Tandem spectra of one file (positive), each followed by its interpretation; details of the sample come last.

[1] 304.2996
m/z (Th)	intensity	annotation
304.2998	1000	precursor
91.0547	971	C7H7+
212.2371	415	C14H30N+ (loss of C7H8)
58.0658	324	C3H8N+
80.0499	65	C5H6N+
93.9428	33
102.0229	33
126.0635	33
63.9992	32
176.9404	32
Interpretation: [M]+ of C21H38N: Benzododecinium, CCCCCCCCCCCC[N+](C)(C)Cc1ccccc1, or an isomer much like it. Observed at 6.9 min.
Chance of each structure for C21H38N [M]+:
- Benzododecinium, CCCCCCCCCCCC[N+](C)(C)Cc1ccccc1 96%
- none of these 4%

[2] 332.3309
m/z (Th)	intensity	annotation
332.3315	1000	precursor
91.0547	769	C7H7+
240.2681	325	C16H34N+ (loss of C7H8)
58.0658	325	C3H8N+
219.9970	211
220.0305	103
315.9991	58
147.1577	49
Interpretation: [M]+ of C23H42N: Benzyl-dimethyl-tetradecylammonium, CCCCCCCCCCCCCC[N+](C)(C)Cc1ccccc1, or an isomer much like it. Observed at 7.6 min.
Chance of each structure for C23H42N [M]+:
- Benzyl-dimethyl-tetradecylammonium, CCCCCCCCCCCCCC[N+](C)(C)Cc1ccccc1 94%
- none of these 6%

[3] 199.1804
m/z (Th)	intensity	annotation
74.0970	1000	C4H12N+ (loss of C7H11NO)
100.0761	305	C5H10NO+ (loss of C6H13N)
199.1809	229	precursor
72.0448	43	C3H6NO+ (loss of C8H17N)
102.0007	34
91.9566	34
Interpretation: Ion C11H23N2O+, likely [M+H]+ of C11H22N2O; structure open. Observed at 6.9 min.
Chance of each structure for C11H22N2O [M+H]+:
- 3-cyclohexyl-1,1-diethylurea, CCN(CC)C(=O)NC1CCCCC1 20%
- none of these 80%

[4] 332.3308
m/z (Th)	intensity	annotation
332.3308	1000	precursor
91.0547	954	C7H7+
240.2683	393	C16H34N+ (loss of C7H8)
58.0658	391	C3H8N+
220.0037	160
220.0368	70
303.3216	53
162.1920	40
250.2579	35
Interpretation: [M]+ of C23H42N: Benzyl-dimethyl-tetradecylammonium, CCCCCCCCCCCCCC[N+](C)(C)Cc1ccccc1, or an isomer much like it. Observed at 7.0 min.
Chance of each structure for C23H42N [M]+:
- Benzyl-dimethyl-tetradecylammonium, CCCCCCCCCCCCCC[N+](C)(C)Cc1ccccc1 94%
- none of these 6%

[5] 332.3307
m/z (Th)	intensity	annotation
91.0546	1000	C7H7+
332.3309	934	precursor
240.2682	493	C16H34N+ (loss of C7H8)
58.0657	377	C3H8N+
220.0281	224
219.9922	163
92.9760	55
83.0855	54	C6H11+
200.1027	50
Interpretation: [M]+ of C23H42N: Benzyl-dimethyl-tetradecylammonium, CCCCCCCCCCCCCC[N+](C)(C)Cc1ccccc1, or an isomer much like it. Observed at 7.5 min.
Chance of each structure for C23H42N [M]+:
- Benzyl-dimethyl-tetradecylammonium, CCCCCCCCCCCCCC[N+](C)(C)Cc1ccccc1 94%
- none of these 6%

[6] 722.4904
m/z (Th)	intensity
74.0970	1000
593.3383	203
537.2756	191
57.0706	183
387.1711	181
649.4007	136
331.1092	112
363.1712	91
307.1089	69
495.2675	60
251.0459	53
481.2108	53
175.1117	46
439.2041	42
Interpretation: Unassigned. Observed at 7.0 min.

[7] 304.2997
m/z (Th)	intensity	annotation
304.2995	1000	precursor
91.0546	618	C7H7+
212.2375	281	C14H30N+ (loss of C7H8)
58.0658	241	C3H8N+
80.0501	53	C5H6N+
Interpretation: [M]+ of C21H38N: Benzododecinium, CCCCCCCCCCCC[N+](C)(C)Cc1ccccc1, or an isomer much like it. Observed at 7.6 min.
Chance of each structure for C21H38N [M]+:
- Benzododecinium, CCCCCCCCCCCC[N+](C)(C)Cc1ccccc1 97%
- none of these 3%

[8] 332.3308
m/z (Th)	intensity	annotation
332.3307	1000	precursor
91.0547	935	C7H7+
240.2685	418	C16H34N+ (loss of C7H8)
58.0658	350	C3H8N+
220.0251	147
198.9320	28
314.3910	26
Interpretation: [M]+ of C23H42N: Benzyl-dimethyl-tetradecylammonium, CCCCCCCCCCCCCC[N+](C)(C)Cc1ccccc1, or an isomer much like it. Class: Benzene and substituted derivatives. Observed at 6.9 min.
Chance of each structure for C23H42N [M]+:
- Benzyl-dimethyl-tetradecylammonium, CCCCCCCCCCCCCC[N+](C)(C)Cc1ccccc1 95%
- none of these 5%

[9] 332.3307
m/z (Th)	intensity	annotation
332.3307	1000	precursor
91.0546	927	C7H7+
58.0658	427	C3H8N+
240.2686	409	C16H34N+ (loss of C7H8)
219.9956	140
220.0291	121
86.9107	35
Interpretation: [M]+ of C23H42N: Benzyl-dimethyl-tetradecylammonium, CCCCCCCCCCCCCC[N+](C)(C)Cc1ccccc1, or an isomer much like it. Observed at 7.1 min.
Chance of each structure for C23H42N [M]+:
- Benzyl-dimethyl-tetradecylammonium, CCCCCCCCCCCCCC[N+](C)(C)Cc1ccccc1 95%
- none of these 5%

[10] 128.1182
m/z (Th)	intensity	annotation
111.0919	1000	C6H11N2+ (loss of NH3)
70.0657	457	C4H8N+ (loss of C2H6N2)
72.0814	400	C4H10N+ (loss of C2H4N2)
58.0659	225	C3H8N+ (loss of C3H6N2)
86.0602	158
128.1181	135	precursor
86.0965	53	C5H12N+ (loss of CH2N2)
85.0766	48	C4H9N2+ (loss of C2H5N)
57.0706	47	C4H9+ (loss of C2H5N3)
59.0610	43	C2H7N2+ (loss of C4H7N)
51.9510	39
Interpretation: Ion C6H14N3+, likely [M+H]+ of C6H13N3; structure open. Observed at 8.0 min.

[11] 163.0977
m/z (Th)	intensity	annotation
54.0345	1000	C3H4N+ (loss of C5H7N3)
81.0453	595	C4H5N2+ (loss of C4H6N2)
122.0716	381	C6H8N3+ (loss of C2H3N)
163.0980	224	precursor
82.0529	97
140.0818	88
136.0870	50	C7H10N3+ (loss of HCN)
Interpretation: Composition C8H11N4+; not identified further. Observed at 7.4 min.

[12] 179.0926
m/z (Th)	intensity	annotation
137.0821	1000	C6H9N4+ (loss of C2H2O)
95.0609	266	C5H7N2+ (loss of C3H4N2O)
179.0933	112	precursor
120.0562	58	C6H6N3+ (loss of C2H5NO)
68.0503	49	C4H6N+ (loss of C4H5N3O)
56.0139	41	C2H2NO+ (loss of C6H9N3)
Interpretation: Ion C8H11N4O+, likely [M+H]+ of C8H10N4O; structure open. Observed at 8.0 min.

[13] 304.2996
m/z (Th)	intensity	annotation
304.2997	1000	precursor
91.0547	800	C7H7+
58.0658	297	C3H8N+
212.2377	294	C14H30N+ (loss of C7H8)
80.0496	57	C5H6N+
167.9214	53
117.9014	50
Interpretation: [M]+ of C21H38N: Benzododecinium, CCCCCCCCCCCC[N+](C)(C)Cc1ccccc1, or an isomer much like it. Observed at 7.9 min.
Chance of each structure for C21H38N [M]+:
- Benzododecinium, CCCCCCCCCCCC[N+](C)(C)Cc1ccccc1 97%
- none of these 3%

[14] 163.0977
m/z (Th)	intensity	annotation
54.0345	1000	C3H4N+ (loss of C5H7N3)
81.0452	593	C4H5N2+ (loss of C4H6N2)
122.0715	420	C6H8N3+ (loss of C2H3N)
163.0978	390	precursor
140.0815	146
82.0528	117
123.0791	100	C6H9N3+•
136.0868	82	C7H10N3+ (loss of HCN)
95.0607	50	C5H7N2+ (loss of C3H4N2)
136.8237	42
133.1729	38
50.9144	35
Interpretation: Composition C8H11N4+; not identified further. Observed at 7.9 min.

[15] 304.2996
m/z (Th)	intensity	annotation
304.3002	1000	precursor
91.0548	695	C7H7+
212.2371	345	C14H30N+ (loss of C7H8)
58.0658	250	C3H8N+
80.0499	51	C5H6N+
260.1608	46
203.9691	42
185.2032	40
Interpretation: [M]+ of C21H38N: Benzododecinium, CCCCCCCCCCCC[N+](C)(C)Cc1ccccc1, or an isomer much like it. Observed at 7.3 min.
Chance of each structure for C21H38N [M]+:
- Benzododecinium, CCCCCCCCCCCC[N+](C)(C)Cc1ccccc1 96%
- none of these 4%

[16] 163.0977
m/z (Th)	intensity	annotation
54.0345	1000	C3H4N+ (loss of C5H7N3)
81.0453	544	C4H5N2+ (loss of C4H6N2)
122.0714	339	C6H8N3+ (loss of C2H3N)
163.0981	218	precursor
82.0530	118
136.0865	81	C7H10N3+ (loss of HCN)
95.0608	69	C5H7N2+ (loss of C3H4N2)
140.0816	67
Interpretation: Composition C8H11N4+; not identified further. Observed at 7.1 min.

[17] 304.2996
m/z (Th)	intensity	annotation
91.0547	1000	C7H7+
304.2997	918	precursor
212.2374	400	C14H30N+ (loss of C7H8)
58.0658	381	C3H8N+
80.0500	46	C5H6N+
278.7634	42
Interpretation: [M]+ of C21H38N: Benzododecinium, CCCCCCCCCCCC[N+](C)(C)Cc1ccccc1, or an isomer much like it. Class: Benzene and substituted derivatives. Observed at 7.0 min.
Chance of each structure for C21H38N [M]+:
- Benzododecinium, CCCCCCCCCCCC[N+](C)(C)Cc1ccccc1 97%
- none of these 3%

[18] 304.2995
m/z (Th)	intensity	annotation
304.2995	1000	precursor
91.0547	700	C7H7+
212.2371	273	C14H30N+ (loss of C7H8)
58.0659	233	C3H8N+
80.0498	75	C5H6N+
98.1155	26
Interpretation: [M]+ of C21H38N: Benzododecinium, CCCCCCCCCCCC[N+](C)(C)Cc1ccccc1, or an isomer much like it. Observed at 7.4 min.
Chance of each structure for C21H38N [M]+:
- Benzododecinium, CCCCCCCCCCCC[N+](C)(C)Cc1ccccc1 97%
- none of these 3%

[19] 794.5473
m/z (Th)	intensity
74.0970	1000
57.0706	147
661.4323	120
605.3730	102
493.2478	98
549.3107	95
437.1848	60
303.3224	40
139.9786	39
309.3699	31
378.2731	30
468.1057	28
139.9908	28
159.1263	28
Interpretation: No annotation. Observed at 7.4 min.

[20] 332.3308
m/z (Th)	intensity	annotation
332.3314	1000	precursor
91.0547	870	C7H7+
240.2685	367	C16H34N+ (loss of C7H8)
58.0659	322	C3H8N+
303.3257	110
115.0248	57
286.8034	56
174.2032	53
71.9944	52
Interpretation: [M]+ of C23H42N: Benzyl-dimethyl-tetradecylammonium, CCCCCCCCCCCCCC[N+](C)(C)Cc1ccccc1, or an isomer much like it. Observed at 7.7 min.
Chance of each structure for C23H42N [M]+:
- Benzyl-dimethyl-tetradecylammonium, CCCCCCCCCCCCCC[N+](C)(C)Cc1ccccc1 94%
- none of these 6%

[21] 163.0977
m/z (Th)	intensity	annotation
54.0345	1000	C3H4N+ (loss of C5H7N3)
81.0453	693	C4H5N2+ (loss of C4H6N2)
122.0715	460	C6H8N3+ (loss of C2H3N)
163.0977	332	precursor
140.0819	144
123.0798	94
82.0529	74
103.0068	42
Interpretation: Composition C8H11N4+; not identified further. Observed at 7.8 min.

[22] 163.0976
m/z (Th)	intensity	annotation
54.0345	1000	C3H4N+ (loss of C5H7N3)
81.0452	628	C4H5N2+ (loss of C4H6N2)
163.0977	509	precursor
122.0714	507	C6H8N3+ (loss of C2H3N)
140.0821	179
136.0864	139	C7H10N3+ (loss of HCN)
123.0788	90
82.0531	59
98.0716	57	C4H8N3+ (loss of C4H3N)
95.0605	57	C5H7N2+ (loss of C3H4N2)
51.0652	34
Interpretation: Composition C8H11N4+; not identified further. Observed at 8.0 min.

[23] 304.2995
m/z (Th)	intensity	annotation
304.2995	1000	precursor
91.0547	746	C7H7+
212.2375	329	C14H30N+ (loss of C7H8)
58.0659	237	C3H8N+
69.0098	39
63.0219	33
Interpretation: [M]+ of C21H38N: Benzododecinium, CCCCCCCCCCCC[N+](C)(C)Cc1ccccc1, or an isomer much like it. Observed at 7.1 min.
Chance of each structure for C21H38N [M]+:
- Benzododecinium, CCCCCCCCCCCC[N+](C)(C)Cc1ccccc1 97%
- none of these 3%

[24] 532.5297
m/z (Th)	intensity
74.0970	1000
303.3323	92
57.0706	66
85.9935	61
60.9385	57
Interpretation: Unknown. Observed at 7.6 min.

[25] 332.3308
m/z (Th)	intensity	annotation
91.0547	1000	C7H7+
332.3312	937	precursor
58.0658	435	C3H8N+
240.2685	426	C16H34N+ (loss of C7H8)
220.0361	68
220.0046	63
243.2206	28
81.9521	26
220.0679	26
321.1529	25
Interpretation: [M]+ of C23H42N: Benzyl-dimethyl-tetradecylammonium, CCCCCCCCCCCCCC[N+](C)(C)Cc1ccccc1, or an isomer much like it. Observed at 7.0 min.
Chance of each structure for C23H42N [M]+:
- Benzyl-dimethyl-tetradecylammonium, CCCCCCCCCCCCCC[N+](C)(C)Cc1ccccc1 95%
- none of these 5%

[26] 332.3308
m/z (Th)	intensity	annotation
332.3310	1000	precursor
91.0547	945	C7H7+
240.2685	522	C16H34N+ (loss of C7H8)
58.0658	488	C3H8N+
220.0146	224
219.9857	87
303.3327	45
51.0203	44
Interpretation: [M]+ of C23H42N: Benzyl-dimethyl-tetradecylammonium, CCCCCCCCCCCCCC[N+](C)(C)Cc1ccccc1, or an isomer much like it. Class: Benzene and substituted derivatives. Observed at 7.2 min.
Chance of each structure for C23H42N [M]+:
- Benzyl-dimethyl-tetradecylammonium, CCCCCCCCCCCCCC[N+](C)(C)Cc1ccccc1 94%
- none of these 6%

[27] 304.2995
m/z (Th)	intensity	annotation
304.2996	1000	precursor
91.0546	844	C7H7+
212.2368	378	C14H30N+ (loss of C7H8)
58.0657	314	C3H8N+
80.0500	67	C5H6N+
247.0325	39
Interpretation: [M]+ of C21H38N: Benzododecinium, CCCCCCCCCCCC[N+](C)(C)Cc1ccccc1, or an isomer much like it. Observed at 7.2 min.
Chance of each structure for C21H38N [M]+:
- Benzododecinium, CCCCCCCCCCCC[N+](C)(C)Cc1ccccc1 97%
- none of these 3%

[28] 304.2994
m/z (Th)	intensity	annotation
304.2997	1000	precursor
91.0547	849	C7H7+
212.2372	413	C14H30N+ (loss of C7H8)
58.0658	362	C3H8N+
80.0497	107	C5H6N+
223.2737	93
251.0382	57
Interpretation: [M]+ of C21H38N: Benzododecinium, CCCCCCCCCCCC[N+](C)(C)Cc1ccccc1, or an isomer much like it. Observed at 7.8 min.
Chance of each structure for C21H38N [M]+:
- Benzododecinium, CCCCCCCCCCCC[N+](C)(C)Cc1ccccc1 96%
- none of these 4%

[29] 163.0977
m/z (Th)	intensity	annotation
54.0345	1000	C3H4N+ (loss of C5H7N3)
81.0452	581	C4H5N2+ (loss of C4H6N2)
163.0978	439	precursor
122.0716	413	C6H8N3+ (loss of C2H3N)
140.0809	142
136.0866	116	C7H10N3+ (loss of HCN)
123.0789	109	C6H9N3+•
82.0530	106
95.0260	55
94.9324	46
Interpretation: Composition C8H11N4+; not identified further. Observed at 7.2 min.

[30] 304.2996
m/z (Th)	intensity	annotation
304.2994	1000	precursor
91.0547	815	C7H7+
212.2368	384	C14H30N+ (loss of C7H8)
58.0659	274	C3H8N+
223.0548	163
94.0249	60
103.0128	56
236.0438	55
69.0543	54
144.8782	52
62.9536	50
Interpretation: [M]+ of C21H38N: Benzododecinium, CCCCCCCCCCCC[N+](C)(C)Cc1ccccc1, or an isomer much like it. Class: Benzene and substituted derivatives. Observed at 7.7 min.
Chance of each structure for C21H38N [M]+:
- Benzododecinium, CCCCCCCCCCCC[N+](C)(C)Cc1ccccc1 94%
- none of these 6%

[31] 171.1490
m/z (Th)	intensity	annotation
89.0713	1000	C3H9N2O+ (loss of C6H10)
72.0450	875	C3H6NO+ (loss of C6H13N)
171.1490	818	precursor
83.0859	203	C6H11+ (loss of C3H8N2O)
55.0549	101	C4H7+ (loss of C5H12N2O)
100.1119	71	C6H14N+ (loss of C3H5NO)
78.9627	54
Interpretation: Ion C9H19N2O+, likely [M+H]+ of C9H18N2O; structure open. Observed at 8.0 min.
Chance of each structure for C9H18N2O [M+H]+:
- 3-Cyclohexyl-1,1-dimethylurea, CN(C)C(=O)NC1CCCCC1 28%
- none of these 72%

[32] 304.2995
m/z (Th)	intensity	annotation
304.2996	1000	precursor
91.0547	844	C7H7+
212.2372	370	C14H30N+ (loss of C7H8)
58.0658	300	C3H8N+
80.0499	59	C5H6N+
275.7006	45
161.0799	39
264.3302	38
96.9325	33
Interpretation: [M]+ of C21H38N: Benzododecinium, CCCCCCCCCCCC[N+](C)(C)Cc1ccccc1, or an isomer much like it. Observed at 7.5 min.
Chance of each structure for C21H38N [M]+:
- Benzododecinium, CCCCCCCCCCCC[N+](C)(C)Cc1ccccc1 96%
- none of these 4%

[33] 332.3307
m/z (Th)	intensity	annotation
332.3307	1000	precursor
91.0546	927	C7H7+
240.2683	443	C16H34N+ (loss of C7H8)
58.0658	438	C3H8N+
220.0240	283
219.9977	93
171.8554	49
Interpretation: [M]+ of C23H42N: Benzyl-dimethyl-tetradecylammonium, CCCCCCCCCCCCCC[N+](C)(C)Cc1ccccc1, or an isomer much like it. Observed at 7.4 min.
Chance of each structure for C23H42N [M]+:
- Benzyl-dimethyl-tetradecylammonium, CCCCCCCCCCCCCC[N+](C)(C)Cc1ccccc1 94%
- none of these 6%

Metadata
Listed for the study as a whole: Botrytis cinerea, Bacillus subtilis
Acquired on: Q Exactive HF
Sample: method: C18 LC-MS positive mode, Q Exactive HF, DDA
Study: Botrytis-Bacillus - Interaction
Keywords: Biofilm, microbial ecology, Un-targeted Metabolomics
